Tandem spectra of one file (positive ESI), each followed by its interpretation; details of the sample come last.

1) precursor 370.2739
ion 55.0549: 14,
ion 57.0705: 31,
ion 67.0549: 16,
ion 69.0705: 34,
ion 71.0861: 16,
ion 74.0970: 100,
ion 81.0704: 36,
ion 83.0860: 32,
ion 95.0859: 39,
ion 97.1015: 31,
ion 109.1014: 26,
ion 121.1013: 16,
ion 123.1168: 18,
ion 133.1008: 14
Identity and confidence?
The ion is C24H36NO2+. Confidence 0.98. Eluted at 9.3 min.
Assigned peaks: 55.0549 = C4H7+; 57.0705 = C4H9+; 67.0549 = C5H7+; 69.0705 = C5H9+; 71.0861 = C5H11+; 74.0970 = C4H12N+; 81.0704 = C6H9+; 83.0860 = C6H11+; 95.0859 = C7H11+; 97.1015 = C7H13+; 109.1014 = C8H13+; 121.1013 = C9H13+; 123.1168 = C9H15+; 133.1008 = C10H13+

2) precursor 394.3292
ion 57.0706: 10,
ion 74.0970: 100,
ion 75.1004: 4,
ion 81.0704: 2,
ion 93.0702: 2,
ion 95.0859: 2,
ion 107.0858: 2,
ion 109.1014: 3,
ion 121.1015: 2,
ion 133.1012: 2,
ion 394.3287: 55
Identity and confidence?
The ion is C22H45NNaO3+. Another ion of the same compound would help confirm this. Confidence 0.98. Eluted at 9.3 min.
Assigned peaks: 57.0706 = C4H9+; 74.0970 = C4H12N+; 394.3287 = precursor

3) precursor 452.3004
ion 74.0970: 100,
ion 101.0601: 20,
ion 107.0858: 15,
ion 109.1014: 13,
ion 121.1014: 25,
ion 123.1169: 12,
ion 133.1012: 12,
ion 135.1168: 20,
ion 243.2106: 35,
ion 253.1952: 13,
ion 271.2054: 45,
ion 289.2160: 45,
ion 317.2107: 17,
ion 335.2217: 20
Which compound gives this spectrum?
The ion is C25H42NO6+. Confidence 0.90. Eluted at 9.4 min.
Assigned peaks: 101.0601 = C5H9O2+; 107.0858 = C8H11+; 109.1014 = C8H13+; 121.1014 = C9H13+; 123.1169 = C9H15+; 133.1012 = C10H13+; 135.1168 = C10H15+; 243.2106 = C18H27+; 271.2054 = C19H27O+; 289.2160 = C19H29O2+; 317.2107 = C20H29O3+; 335.2217 = C20H31O4+

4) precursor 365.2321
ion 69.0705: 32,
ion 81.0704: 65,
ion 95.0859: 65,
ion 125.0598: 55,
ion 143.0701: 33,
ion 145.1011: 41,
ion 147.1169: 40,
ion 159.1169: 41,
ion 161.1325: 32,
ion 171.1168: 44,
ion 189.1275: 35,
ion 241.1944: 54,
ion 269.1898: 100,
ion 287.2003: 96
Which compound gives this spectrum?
The ion is C21H33O5+. Confidence 1.00. Eluted at 8.6 min.
Assigned peaks: 69.0705 = C5H9+; 81.0704 = C6H9+; 95.0859 = C7H11+; 125.0598 = C7H9O2+; 143.0701 = C7H11O3+; 145.1011 = C11H13+; 147.1169 = C11H15+; 159.1169 = C12H15+; 161.1325 = C12H17+; 171.1168 = C13H15+; 189.1275 = C13H17O+; 269.1898 = C19H25O+; 287.2003 = C19H27O2+

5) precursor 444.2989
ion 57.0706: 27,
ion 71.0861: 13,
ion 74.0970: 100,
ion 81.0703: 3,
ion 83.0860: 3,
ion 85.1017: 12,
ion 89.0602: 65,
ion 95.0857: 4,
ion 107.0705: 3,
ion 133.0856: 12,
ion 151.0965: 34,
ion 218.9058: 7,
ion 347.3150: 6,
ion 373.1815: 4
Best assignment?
The ion is C20H46NO7S+. Another ion of the same compound would help confirm this. Confidence 0.96. Eluted at 9.8 min.
Assigned peaks: 57.0706 = C4H9+; 71.0861 = C5H11+; 85.1017 = C6H13+; 89.0602 = C4H9O2+; 95.0857 = C7H11+; 133.0856 = C6H13O3+; 151.0965 = C6H15O4+

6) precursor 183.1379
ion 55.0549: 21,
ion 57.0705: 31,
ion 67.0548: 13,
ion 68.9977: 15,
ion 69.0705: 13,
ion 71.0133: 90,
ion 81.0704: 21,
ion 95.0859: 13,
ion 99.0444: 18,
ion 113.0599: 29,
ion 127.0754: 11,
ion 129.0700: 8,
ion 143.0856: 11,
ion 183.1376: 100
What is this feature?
Ion C11H19O2+, likely [M+H]+ of C11H18O2; structure open. Confidence 0.95. Eluted at 9.6 min.
Structure candidates for C11H18O2 [M+H]+, most likely first: 2-hexyl-2,3-dihydropyran-4-one, CCCCCCC1CC(=O)C=CO1: 0.18; 4-hexyl-3-hydroxycyclopent-2-en-1-one, CCCCCCC1CC(=O)C=C1O: 0.04; 3-methyl-2-pentyl-2,3-dihydropyran-4-one, CCCCCC1OC=CC(=O)C1C: 0.04; 2-methyl-2-pentyl-3H-pyran-4-one, CCCCCC1(C)CC(=O)C=CO1: 0.04; something else: 0.70
Assigned peaks: 55.0549 = C4H7+; 57.0705 = C4H9+; 67.0548 = C5H7+; 68.9977 = C3HO2+; 69.0705 = C5H9+; 71.0133 = C3H3O2+; 81.0704 = C6H9+; 95.0859 = C7H11+; 99.0444 = C5H7O2+; 113.0599 = C6H9O2+; 127.0754 = C7H11O2+; 183.1376 = precursor

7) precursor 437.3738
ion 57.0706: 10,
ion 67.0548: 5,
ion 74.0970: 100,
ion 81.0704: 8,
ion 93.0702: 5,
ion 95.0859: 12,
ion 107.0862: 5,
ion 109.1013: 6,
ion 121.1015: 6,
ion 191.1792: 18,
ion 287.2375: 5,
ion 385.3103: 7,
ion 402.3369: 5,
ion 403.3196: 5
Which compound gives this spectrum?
The ion is C26H49N2O3+. Another ion of the same compound would help confirm this. Confidence 0.91. Eluted at 9.1 min.
Assigned peaks: 57.0706 = C4H9+; 67.0548 = C5H7+; 74.0970 = C4H12N+; 81.0704 = C6H9+; 93.0702 = C7H9+; 95.0859 = C7H11+; 107.0862 = C8H11+; 109.1013 = C8H13+; 121.1015 = C9H13+; 191.1792 = C14H23+; 402.3369 = C26H44NO2+

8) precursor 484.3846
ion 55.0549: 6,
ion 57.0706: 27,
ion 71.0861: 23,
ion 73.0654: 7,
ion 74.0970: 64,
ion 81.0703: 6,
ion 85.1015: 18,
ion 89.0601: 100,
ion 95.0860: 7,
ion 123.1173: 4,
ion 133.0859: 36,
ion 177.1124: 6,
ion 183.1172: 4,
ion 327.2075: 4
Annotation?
The ion is C24H54NO8+. Class: Organooxygen compounds. Confidence 0.92. Eluted at 8.9 min.
Assigned peaks: 55.0549 = C4H7+; 57.0706 = C4H9+; 71.0861 = C5H11+; 73.0654 = C4H9O+; 81.0703 = C6H9+; 85.1015 = C6H13+; 89.0601 = C4H9O2+; 95.0860 = C7H11+; 123.1173 = C9H15+; 133.0859 = C6H13O3+; 177.1124 = C8H17O4+; 183.1172 = C14H15+

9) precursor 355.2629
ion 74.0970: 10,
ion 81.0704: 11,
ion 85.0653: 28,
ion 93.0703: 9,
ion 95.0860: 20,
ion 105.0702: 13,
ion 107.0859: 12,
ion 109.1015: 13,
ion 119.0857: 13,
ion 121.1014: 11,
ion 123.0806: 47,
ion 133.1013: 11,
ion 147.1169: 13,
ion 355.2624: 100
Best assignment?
The ion is C24H35O2+. Class: Steroids and steroid derivatives. Confidence 1.00. Eluted at 9.4 min.
Assigned peaks: 81.0704 = C6H9+; 85.0653 = C5H9O+; 93.0703 = C7H9+; 95.0860 = C7H11+; 105.0702 = C8H9+; 107.0859 = C8H11+; 109.1015 = C8H13+; 119.0857 = C9H11+; 121.1014 = C9H13+; 123.0806 = C8H11O+; 133.1013 = C10H13+; 147.1169 = C11H15+; 355.2624 = precursor

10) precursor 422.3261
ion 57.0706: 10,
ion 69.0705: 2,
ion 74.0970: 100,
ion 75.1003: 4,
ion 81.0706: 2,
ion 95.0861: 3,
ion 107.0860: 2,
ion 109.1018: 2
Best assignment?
The ion is C25H44NO4+. Confidence 0.98. Eluted at 9.4 min.
Assigned peaks: 57.0706 = C4H9+

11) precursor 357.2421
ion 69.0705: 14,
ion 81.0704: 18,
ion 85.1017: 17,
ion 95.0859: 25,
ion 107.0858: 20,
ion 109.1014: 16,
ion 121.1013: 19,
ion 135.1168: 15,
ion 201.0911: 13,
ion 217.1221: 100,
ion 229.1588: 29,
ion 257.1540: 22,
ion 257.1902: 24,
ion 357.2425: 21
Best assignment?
Tentative composition C23H33O3+. Confidence 0.82. Eluted at 9.6 min.
Assigned peaks: 69.0705 = C5H9+; 81.0704 = C6H9+; 85.1017 = C6H13+; 95.0859 = C7H11+; 107.0858 = C8H11+; 109.1014 = C8H13+; 121.1013 = C9H13+; 135.1168 = C10H15+; 201.0911 = C13H13O2+; 217.1221 = C14H17O2+; 229.1588 = C16H21O+; 257.1540 = C17H21O2+; 257.1902 = C18H25O+; 357.2425 = precursor

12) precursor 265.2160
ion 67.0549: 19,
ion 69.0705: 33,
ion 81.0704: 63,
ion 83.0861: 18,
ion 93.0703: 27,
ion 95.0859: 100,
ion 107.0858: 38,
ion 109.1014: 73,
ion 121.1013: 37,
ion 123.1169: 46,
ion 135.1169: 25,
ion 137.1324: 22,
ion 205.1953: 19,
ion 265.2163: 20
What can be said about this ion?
The ion is C17H29O2+. Confidence 1.00. Eluted at 9.2 min.
Assigned peaks: 67.0549 = C5H7+; 69.0705 = C5H9+; 81.0704 = C6H9+; 83.0861 = C6H11+; 93.0703 = C7H9+; 95.0859 = C7H11+; 107.0858 = C8H11+; 109.1014 = C8H13+; 121.1013 = C9H13+; 123.1169 = C9H15+; 135.1169 = C10H15+; 137.1324 = C10H17+; 205.1953 = C15H25+; 265.2163 = precursor

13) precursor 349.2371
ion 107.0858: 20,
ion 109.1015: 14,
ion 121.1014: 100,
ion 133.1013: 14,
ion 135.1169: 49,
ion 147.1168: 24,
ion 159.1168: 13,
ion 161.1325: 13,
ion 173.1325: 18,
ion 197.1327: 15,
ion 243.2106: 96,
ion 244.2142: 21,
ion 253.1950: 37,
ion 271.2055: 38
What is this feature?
The ion is C21H33O4+. Confidence 1.00. Eluted at 9.2 min.
Assigned peaks: 107.0858 = C8H11+; 109.1015 = C8H13+; 121.1014 = C9H13+; 133.1013 = C10H13+; 135.1169 = C10H15+; 147.1168 = C11H15+; 159.1168 = C12H15+; 161.1325 = C12H17+; 173.1325 = C13H17+; 243.2106 = C18H27+; 253.1950 = C19H25+; 271.2055 = C19H27O+

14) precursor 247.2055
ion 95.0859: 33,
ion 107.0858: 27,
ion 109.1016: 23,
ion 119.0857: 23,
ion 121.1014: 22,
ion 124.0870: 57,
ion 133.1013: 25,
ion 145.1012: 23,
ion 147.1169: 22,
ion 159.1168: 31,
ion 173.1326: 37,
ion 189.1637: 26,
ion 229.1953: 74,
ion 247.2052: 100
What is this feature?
The ion is C17H27O+. Confidence 1.00. Eluted at 9.3 min.
Structure candidates for C17H26O [M+H]+, most likely first: CC(=O)CC1(C)C2CC3(CC=C2C)C(C)CCC13: 0.13; CCC=CCC=CCC=CCC=CCCC(C)=O (in silico): 0.03; something else: 0.84
Assigned peaks: 95.0859 = C7H11+; 107.0858 = C8H11+; 109.1016 = C8H13+; 119.0857 = C9H11+; 121.1014 = C9H13+; 133.1013 = C10H13+; 145.1012 = C11H13+; 147.1169 = C11H15+; 159.1168 = C12H15+; 173.1326 = C13H17+; 189.1637 = C14H21+; 229.1953 = C17H25+; 247.2052 = precursor

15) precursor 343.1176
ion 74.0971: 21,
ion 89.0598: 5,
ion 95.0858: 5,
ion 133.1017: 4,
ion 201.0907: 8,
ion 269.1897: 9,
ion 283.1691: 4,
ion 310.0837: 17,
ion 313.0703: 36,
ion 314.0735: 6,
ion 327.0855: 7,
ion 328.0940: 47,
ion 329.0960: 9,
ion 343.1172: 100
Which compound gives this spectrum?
Ion C19H19O6+, likely [M+H]+ of C19H18O6; structure open. Confidence 0.97. Eluted at 8.7 min.
Assigned peaks: 89.0598 = C4H9O2+; 95.0858 = C7H11+; 133.1017 = C10H13+; 201.0907 = C13H13O2+; 310.0837 = C18H14O5+•; 313.0703 = C17H13O6+; 328.0940 = C18H16O6+•; 343.1172 = precursor

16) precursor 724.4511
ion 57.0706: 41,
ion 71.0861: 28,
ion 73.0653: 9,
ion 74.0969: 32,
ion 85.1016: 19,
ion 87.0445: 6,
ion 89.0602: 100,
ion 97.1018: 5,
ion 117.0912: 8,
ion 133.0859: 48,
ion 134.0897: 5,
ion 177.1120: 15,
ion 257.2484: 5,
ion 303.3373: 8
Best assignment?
The ion is C32H70NO14S+. Confidence 0.94. Eluted at 9.2 min.
Assigned peaks: 57.0706 = C4H9+; 71.0861 = C5H11+; 73.0653 = C4H9O+; 85.1016 = C6H13+; 87.0445 = C4H7O2+; 89.0602 = C4H9O2+; 97.1018 = C7H13+; 117.0912 = C6H13O2+; 133.0859 = C6H13O3+; 177.1120 = C8H17O4+; 257.2484 = C16H33O2+

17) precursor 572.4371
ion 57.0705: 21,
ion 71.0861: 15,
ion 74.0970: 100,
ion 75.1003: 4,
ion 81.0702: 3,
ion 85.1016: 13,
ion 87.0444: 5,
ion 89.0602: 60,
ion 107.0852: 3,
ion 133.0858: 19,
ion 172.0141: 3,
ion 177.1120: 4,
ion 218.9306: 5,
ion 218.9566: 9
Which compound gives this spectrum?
The ion is C28H62NO10+. Confidence 1.00. Eluted at 8.9 min.
Assigned peaks: 57.0705 = C4H9+; 71.0861 = C5H11+; 85.1016 = C6H13+; 87.0444 = C4H7O2+; 89.0602 = C4H9O2+; 133.0858 = C6H13O3+; 177.1120 = C8H17O4+

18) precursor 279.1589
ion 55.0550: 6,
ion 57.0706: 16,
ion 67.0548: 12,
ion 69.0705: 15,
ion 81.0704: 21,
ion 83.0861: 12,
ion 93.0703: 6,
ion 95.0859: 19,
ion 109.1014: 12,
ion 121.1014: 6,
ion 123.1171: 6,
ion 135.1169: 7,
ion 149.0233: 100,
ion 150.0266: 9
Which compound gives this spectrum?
Tentative: Dibutyl phthalate (C16H22O4, [M+H]+), CCCCOC(=O)c1ccccc1C(=O)OCCCC, or a close isomer. Eluted at 9.8 min.
Assigned peaks: 55.0550 = C4H7+; 67.0548 = C5H7+; 69.0705 = C5H9+; 81.0704 = C6H9+; 93.0703 = C7H9+; 95.0859 = C7H11+; 109.1014 = C8H13+; 121.1014 = C9H13+; 123.1171 = C9H15+; 135.1169 = C10H15+; 149.0233 = C8H5O3+

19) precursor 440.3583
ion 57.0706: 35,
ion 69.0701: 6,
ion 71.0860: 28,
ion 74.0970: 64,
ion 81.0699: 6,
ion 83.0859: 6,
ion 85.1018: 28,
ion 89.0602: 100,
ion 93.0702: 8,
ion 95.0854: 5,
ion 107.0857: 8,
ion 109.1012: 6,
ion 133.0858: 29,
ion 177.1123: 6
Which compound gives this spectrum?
The ion is C22H50NO7+. Class: Organooxygen compounds. Confidence 1.00. Eluted at 8.9 min.
Assigned peaks: 57.0706 = C4H9+; 69.0701 = C5H9+; 71.0860 = C5H11+; 81.0699 = C6H9+; 83.0859 = C6H11+; 85.1018 = C6H13+; 89.0602 = C4H9O2+; 93.0702 = C7H9+; 95.0854 = C7H11+; 107.0857 = C8H11+; 109.1012 = C8H13+; 133.0858 = C6H13O3+; 177.1123 = C8H17O4+

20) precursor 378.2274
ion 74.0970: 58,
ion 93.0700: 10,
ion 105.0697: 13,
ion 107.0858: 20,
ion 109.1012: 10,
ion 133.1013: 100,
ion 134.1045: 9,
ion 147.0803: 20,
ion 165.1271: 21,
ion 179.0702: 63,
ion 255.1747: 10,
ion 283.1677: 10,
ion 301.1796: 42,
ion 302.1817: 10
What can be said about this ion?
The ion is C21H32NO5+. Confidence 0.99. Eluted at 8.8 min.
Assigned peaks: 93.0700 = C7H9+; 105.0697 = C8H9+; 107.0858 = C8H11+; 109.1012 = C8H13+; 133.1013 = C10H13+; 147.0803 = C10H11O+; 165.1271 = C11H17O+; 179.0702 = C10H11O3+; 255.1747 = C18H23O+; 301.1796 = C19H25O3+

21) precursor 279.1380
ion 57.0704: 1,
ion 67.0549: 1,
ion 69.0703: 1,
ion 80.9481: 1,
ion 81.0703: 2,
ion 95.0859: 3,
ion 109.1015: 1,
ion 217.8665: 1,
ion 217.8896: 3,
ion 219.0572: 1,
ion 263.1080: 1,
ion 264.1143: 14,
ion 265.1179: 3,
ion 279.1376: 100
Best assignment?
The ion is C19H19O2+. Confidence 0.99. Eluted at 8.9 min.
Assigned peaks: 57.0704 = C4H9+; 67.0549 = C5H7+; 69.0703 = C5H9+; 81.0703 = C6H9+; 95.0859 = C7H11+; 109.1015 = C8H13+; 263.1080 = C18H15O2+; 264.1143 = C18H16O2+•; 279.1376 = precursor

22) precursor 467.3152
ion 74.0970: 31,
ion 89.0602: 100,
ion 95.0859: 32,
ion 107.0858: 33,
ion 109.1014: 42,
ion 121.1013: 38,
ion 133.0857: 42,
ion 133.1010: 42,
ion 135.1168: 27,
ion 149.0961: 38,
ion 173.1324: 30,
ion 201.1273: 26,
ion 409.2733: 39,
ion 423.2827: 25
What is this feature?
The ion is C30H43O4+. Confidence 0.99. Eluted at 9.6 min.
Assigned peaks: 95.0859 = C7H11+; 107.0858 = C8H11+; 109.1014 = C8H13+; 121.1013 = C9H13+; 133.1010 = C10H13+; 135.1168 = C10H15+; 149.0961 = C10H13O+; 173.1324 = C13H17+; 201.1273 = C14H17O+; 409.2733 = C27H37O3+

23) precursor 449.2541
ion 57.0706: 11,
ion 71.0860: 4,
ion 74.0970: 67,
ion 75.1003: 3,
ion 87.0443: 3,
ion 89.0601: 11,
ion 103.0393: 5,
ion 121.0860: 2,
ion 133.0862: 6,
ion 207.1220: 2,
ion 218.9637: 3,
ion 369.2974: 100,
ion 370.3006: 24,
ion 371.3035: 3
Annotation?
Ion C20H42NaO7S+, likely [M+Na]+ of C20H42O7S; structure open. Confidence 0.92. Eluted at 9.9 min.
Structure candidates for C20H42O7S [M+Na]+, most likely first: 2-[2-(2-tetradecoxyethoxy)ethoxy]ethyl hydrogen sulfate, CCCCCCCCCCCCCCOCCOCCOCCOS(=O)(=O)O: 0.50; something else: 0.50
Assigned peaks: 57.0706 = C4H9+; 89.0601 = C4H9O2+; 103.0393 = C4H7O3+; 133.0862 = C6H13O3+; 369.2974 = C20H42NaO4+

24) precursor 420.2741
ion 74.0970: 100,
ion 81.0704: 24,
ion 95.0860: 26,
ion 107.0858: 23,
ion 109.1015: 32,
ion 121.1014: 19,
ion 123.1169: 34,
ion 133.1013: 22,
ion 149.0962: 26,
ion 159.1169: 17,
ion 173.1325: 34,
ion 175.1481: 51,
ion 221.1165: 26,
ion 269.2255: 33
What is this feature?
The ion is C24H38NO5+. Confidence 0.99. Eluted at 9.5 min.
Assigned peaks: 81.0704 = C6H9+; 95.0860 = C7H11+; 107.0858 = C8H11+; 109.1015 = C8H13+; 121.1014 = C9H13+; 123.1169 = C9H15+; 133.1013 = C10H13+; 149.0962 = C10H13O+; 159.1169 = C12H15+; 173.1325 = C13H17+; 175.1481 = C13H19+

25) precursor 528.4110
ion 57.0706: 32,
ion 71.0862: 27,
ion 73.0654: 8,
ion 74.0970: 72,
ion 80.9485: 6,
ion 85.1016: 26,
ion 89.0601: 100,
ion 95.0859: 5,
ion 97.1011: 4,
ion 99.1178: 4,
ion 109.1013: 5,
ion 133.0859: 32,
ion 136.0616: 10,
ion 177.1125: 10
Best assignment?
The ion is C26H58NO9+. Confidence 0.96. Eluted at 8.9 min.
Assigned peaks: 57.0706 = C4H9+; 71.0862 = C5H11+; 73.0654 = C4H9O+; 85.1016 = C6H13+; 89.0601 = C4H9O2+; 95.0859 = C7H11+; 97.1011 = C7H13+; 99.1178 = C7H15+; 109.1013 = C8H13+; 133.0859 = C6H13O3+; 177.1125 = C8H17O4+

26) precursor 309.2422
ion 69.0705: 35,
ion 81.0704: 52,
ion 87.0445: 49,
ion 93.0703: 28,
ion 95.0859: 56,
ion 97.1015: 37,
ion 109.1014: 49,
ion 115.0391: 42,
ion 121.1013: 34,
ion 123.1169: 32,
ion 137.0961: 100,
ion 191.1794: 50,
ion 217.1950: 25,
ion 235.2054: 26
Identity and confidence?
The ion is C19H33O3+. Confidence 0.99. Eluted at 9.4 min.
Assigned peaks: 69.0705 = C5H9+; 81.0704 = C6H9+; 87.0445 = C4H7O2+; 93.0703 = C7H9+; 95.0859 = C7H11+; 97.1015 = C7H13+; 109.1014 = C8H13+; 115.0391 = C5H7O3+; 121.1013 = C9H13+; 123.1169 = C9H15+; 137.0961 = C9H13O+; 191.1794 = C14H23+; 217.1950 = C16H25+; 235.2054 = C16H27O+

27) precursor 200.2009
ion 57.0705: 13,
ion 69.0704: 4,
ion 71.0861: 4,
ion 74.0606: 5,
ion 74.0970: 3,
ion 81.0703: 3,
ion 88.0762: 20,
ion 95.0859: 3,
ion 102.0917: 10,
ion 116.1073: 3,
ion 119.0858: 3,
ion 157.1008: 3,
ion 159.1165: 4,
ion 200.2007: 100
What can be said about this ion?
Ion C12H26NO+, likely [M+H]+ of C12H25NO; structure open. Class: Fatty Acyls. Confidence 0.92. Eluted at 8.6 min.
Structure candidates for C12H25NO [M+H]+, most likely first: Dodecanamide, CCCCCCCCCCCC(N)=O: 0.38; N,N-Dimethyldecanamide, CCCCCCCCCC(=O)N(C)C: 0.06; something else: 0.56
Assigned peaks: 57.0705 = C4H9+; 69.0704 = C5H9+; 71.0861 = C5H11+; 74.0606 = C3H8NO+; 74.0970 = C4H12N+; 81.0703 = C6H9+; 88.0762 = C4H10NO+; 95.0859 = C7H11+; 102.0917 = C5H12NO+; 116.1073 = C6H14NO+; 200.2007 = precursor

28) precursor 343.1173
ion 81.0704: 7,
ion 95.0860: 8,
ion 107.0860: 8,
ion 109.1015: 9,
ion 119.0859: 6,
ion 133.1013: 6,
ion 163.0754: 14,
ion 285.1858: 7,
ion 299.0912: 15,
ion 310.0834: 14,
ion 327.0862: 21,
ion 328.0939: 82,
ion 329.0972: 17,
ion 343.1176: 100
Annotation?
Ion C19H19O6+, likely [M+H]+ of C19H18O6; structure open. Confidence 0.98. Eluted at 9.5 min.
Assigned peaks: 81.0704 = C6H9+; 95.0860 = C7H11+; 107.0860 = C8H11+; 109.1015 = C8H13+; 119.0859 = C9H11+; 133.1013 = C10H13+; 163.0754 = C10H11O2+; 299.0912 = C17H15O5+; 310.0834 = C18H14O5+•; 327.0862 = C18H15O6+; 328.0939 = C18H16O6+•; 343.1176 = precursor

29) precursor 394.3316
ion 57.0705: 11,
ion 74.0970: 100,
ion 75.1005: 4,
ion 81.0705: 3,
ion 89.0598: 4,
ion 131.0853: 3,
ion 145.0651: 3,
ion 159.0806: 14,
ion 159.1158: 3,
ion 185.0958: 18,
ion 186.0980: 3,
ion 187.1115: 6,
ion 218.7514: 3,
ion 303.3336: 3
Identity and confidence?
The ion is C24H44NO3+. Confidence 0.97. Eluted at 9.0 min.
Assigned peaks: 57.0705 = C4H9+; 74.0970 = C4H12N+; 159.0806 = C11H11O+; 185.0958 = C13H13O+; 187.1115 = C13H15O+

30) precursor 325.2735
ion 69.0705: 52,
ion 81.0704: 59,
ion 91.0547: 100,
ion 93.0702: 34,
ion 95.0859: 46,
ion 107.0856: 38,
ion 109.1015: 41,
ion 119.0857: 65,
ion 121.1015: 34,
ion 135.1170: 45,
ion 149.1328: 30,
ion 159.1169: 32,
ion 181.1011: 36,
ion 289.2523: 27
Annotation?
The ion is C20H37O3+. Confidence 0.99. Eluted at 9.3 min.
Assigned peaks: 69.0705 = C5H9+; 81.0704 = C6H9+; 91.0547 = C7H7+; 93.0702 = C7H9+; 95.0859 = C7H11+; 107.0856 = C8H11+; 109.1015 = C8H13+; 119.0857 = C9H11+; 121.1015 = C9H13+; 135.1170 = C10H15+; 149.1328 = C11H17+; 159.1169 = C12H15+; 289.2523 = C20H33O+

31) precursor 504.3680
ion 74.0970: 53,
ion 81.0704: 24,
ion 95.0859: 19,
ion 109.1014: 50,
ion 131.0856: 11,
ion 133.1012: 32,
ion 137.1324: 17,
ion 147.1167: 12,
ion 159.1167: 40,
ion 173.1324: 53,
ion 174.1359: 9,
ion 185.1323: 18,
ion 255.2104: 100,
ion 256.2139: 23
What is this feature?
The ion is C30H50NO5+. Confidence 1.00. Eluted at 9.6 min.
Assigned peaks: 81.0704 = C6H9+; 95.0859 = C7H11+; 109.1014 = C8H13+; 131.0856 = C10H11+; 133.1012 = C10H13+; 137.1324 = C10H17+; 147.1167 = C11H15+; 159.1167 = C12H15+; 173.1324 = C13H17+; 185.1323 = C14H17+; 255.2104 = C19H27+

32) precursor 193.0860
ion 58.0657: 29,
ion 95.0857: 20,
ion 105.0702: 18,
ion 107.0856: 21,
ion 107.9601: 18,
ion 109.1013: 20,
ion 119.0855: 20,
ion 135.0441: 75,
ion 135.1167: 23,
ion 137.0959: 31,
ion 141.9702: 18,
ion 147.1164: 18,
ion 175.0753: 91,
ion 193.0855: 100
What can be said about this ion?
The ion is C11H13O3+. Confidence 0.98. Eluted at 9.0 min.
Assigned peaks: 95.0857 = C7H11+; 105.0702 = C8H9+; 107.0856 = C8H11+; 109.1013 = C8H13+; 119.0855 = C9H11+; 135.0441 = C8H7O2+; 137.0959 = C9H13O+; 175.0753 = C11H11O2+; 193.0855 = precursor

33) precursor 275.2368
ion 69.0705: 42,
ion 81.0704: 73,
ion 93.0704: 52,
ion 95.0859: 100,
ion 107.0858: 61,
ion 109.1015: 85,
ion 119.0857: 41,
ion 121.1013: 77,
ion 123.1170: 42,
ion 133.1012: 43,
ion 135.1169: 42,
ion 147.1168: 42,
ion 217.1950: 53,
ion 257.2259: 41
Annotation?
The ion is C19H31O+. Confidence 1.00. Eluted at 9.6 min.
Assigned peaks: 69.0705 = C5H9+; 81.0704 = C6H9+; 93.0704 = C7H9+; 95.0859 = C7H11+; 107.0858 = C8H11+; 109.1015 = C8H13+; 119.0857 = C9H11+; 121.1013 = C9H13+; 123.1170 = C9H15+; 133.1012 = C10H13+; 135.1169 = C10H15+; 147.1168 = C11H15+; 217.1950 = C16H25+; 257.2259 = C19H29+

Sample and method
Source given for the study: environmental samples
MS platform: Q Exactive HF
Preparation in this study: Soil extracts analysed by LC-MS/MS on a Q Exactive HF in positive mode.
This injection: method: positive mode LC-MS/MS, Q Exactive HF; setting: forest; material: forest soil
Project: Tuebingen Forest Soil Meta-Metabolome
